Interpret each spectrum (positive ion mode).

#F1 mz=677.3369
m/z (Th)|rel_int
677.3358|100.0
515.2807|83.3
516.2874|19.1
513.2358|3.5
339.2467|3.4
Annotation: Ion C30H54NaO15+, likely [M+Na]+ of C30H54O15; structure open. Retention 187 s.
Annotated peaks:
- 677.3358 precursor
- 515.2807 C24H44NaO10+
- 513.2358 C23H38NaO11+
- 339.2467 C18H36NaO4+

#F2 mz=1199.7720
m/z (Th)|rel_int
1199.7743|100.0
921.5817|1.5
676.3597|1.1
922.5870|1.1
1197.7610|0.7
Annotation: C73H108O12, seen as [M+Na]+; assigned to Antioxidant 1010, CC(C)(C)c1cc(CCC(=O)OCC(COC(=O)CCc2cc(C(C)(C)C)c(O)c(C(C)(C)C)c2)(COC(=O)CCc2cc(C(C)(C)C)c(O)c(C(C)(C)C)c2)COC(=O)CCc2cc(C(C)(C)C)c(O)c(C(C)(C)C)c2)cc(C(C)(C)C)c1O. Retention 398 s.
Structure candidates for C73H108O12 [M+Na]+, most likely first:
- Antioxidant 1010, CC(C)(C)c1cc(CCC(=O)OCC(COC(=O)CCc2cc(C(C)(C)C)c(O)c(C(C)(C)C)c2)(COC(=O)CCc2cc(C(C)(C)C)c(O)c(C(C)(C)C)c2)COC(=O)CCc2cc(C(C)(C)C)c(O)c(C(C)(C)C)c2)cc(C(C)(C)C)c1O: 97%
- none of these: 3%

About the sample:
Source given for the study: Actinobacterial Strains
Instrument: Bruker micrOTOF-QIII
Preparation in this study: Bacterial strain extracts analysed by LC-MS on a Bruker micrOTOF-QIII.
Material: Mud; sediment
Method: Bruker micrOTOF-QIII
Strain: CNX740
Project: Extracts and Metadata of 1000 Marine Actinobacterial Strains
